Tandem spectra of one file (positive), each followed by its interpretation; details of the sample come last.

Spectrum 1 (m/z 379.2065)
    233.1498;100 <C10H21N2O4+>
    220.1183;87 <C9H18NO5+>
    379.2068;64 <precursor>
    101.0602;41 <C5H9O2+>
    176.0662;23
    361.1978;21 <C16H29N2O7+ loss of H2O>
    187.1442;19 <C9H19N2O2+>
    156.1022;19 <C8H14NO2+>
    132.1023;18 <C6H14NO2+>
    86.0971;15 <C5H12N+>
    215.1394;15 <C10H19N2O3+>
    84.0813;13 <C5H10N+>
    120.0810;11 <C8H10N+>
    282.1788;9
    83.0498;9 <C5H7O+>
    202.1080;9 <C9H16NO4+>
    138.0533;9
    267.0718;8
    184.0977;8 <C9H14NO3+>
    96.0450;7 <C5H6NO+>
    138.0917;7 <C8H12NO+>
    182.0638;7
    116.0713;6 <C5H10NO2+>
    81.0341;6 <C5H5O+>
    190.1075;6 <C8H16NO4+>
    218.0842;5
    130.0866;5 <C6H12NO2+>
    130.0500;5 <C5H8NO3+>
    175.0350;4 <C5H7N2O5+>
    129.1032;4 <C6H13N2O+>
    317.1067;4
    128.0712;4 <C6H10NO2+>
    343.1348;4
    361.1376;4
    343.1860;4
    84.0450;4
Annotation?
C16H31N2O8+; most likely C16H30N2O8 as [M+H]+. No structure assigned. Class: Carboxylic acids and derivatives. RT 103 s.

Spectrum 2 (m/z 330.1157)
    330.1159;100 <precursor>
    226.0690;25 <C8H13NNaO5+>
    116.0711;10 <C5H10NO2+>
    84.0815;6 <C5H10N+>
    86.0972;5 <C5H12N+>
    130.0865;3 <C6H12NO2+>
    201.1102;3 <C8H18NaO4+>
    187.1077;2
    166.0487;2 <C6H9NNaO3+>
    148.0379;2 <C6H7NNaO2+>
    150.0909;2 <C9H12NO+>
    208.0583;2 <C8H11NNaO4+>
    312.1057;1 <C12H19NNaO7+ loss of H2O>
    246.1127;1
    183.1130;1
    88.1127;1 <C5H14N+>
    312.1510;1
    120.0661;1 <C4H10NO3+>
    280.1179;1
    84.0450;1 <C4H6NO+>
    127.0369;1 <C4H8NaO3+>
    200.1075;1
    114.0550;1 <C5H8NO2+>
    86.0606;1 <C4H8NO+>
    85.0846;1
    231.1338;1
    186.1243;1
    129.1025;1
    102.0552;1 <C4H8NO2+>
    194.0793;1 <C8H13NNaO3+>
    98.0604;1 <C5H8NO+>
    120.0812;1 <C8H10N+>
    285.1654;1
    173.0914;1
    306.9476;1
    110.0718;1
What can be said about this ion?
C12H21NNaO8+; most likely C12H21NO8 as [M+Na]+. No structure assigned. Class: Organooxygen compounds. RT 105 s.

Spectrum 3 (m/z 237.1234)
    166.0865;100 <C9H12NO2+ loss of C3H5NO>
    120.0812;80 <C8H10N+>
    148.1123;14 <C10H14N+ loss of C2H3NO3>
    175.1232;14 <C11H15N2+ loss of CH2O3>
    237.1258;14 <precursor>
    191.1180;7 <C11H15N2O+ loss of CH2O2>
    106.0738;4
    149.0598;3
    158.0965;3
    84.0815;3
    105.0705;3
    220.1337;3
    86.0970;2
    131.0495;2
    94.0658;2
    219.1121;1
    219.1671;1
    129.1026;1
    161.1371;1
    176.1073;1
What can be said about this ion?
C12H17N2O3+; most likely C12H16N2O3 as [M+H]+. No structure assigned. RT 107 s.
Ranked candidates for C12H16N2O3 [M+H]+: Ala-phe, CC(N)C(=O)NC(Cc1ccccc1)C(=O)O (30%); none of these (70%)

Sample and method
Sample origin: Mus musculus
Acquired on: Q Exactive
Preparation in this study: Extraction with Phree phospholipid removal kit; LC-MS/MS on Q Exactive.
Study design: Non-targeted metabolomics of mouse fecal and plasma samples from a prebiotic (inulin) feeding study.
Treatment: inulin prebiotic
Material: feces
Extract: Phree phospholipid removal kit
Study: Plasma and Fecal Samples
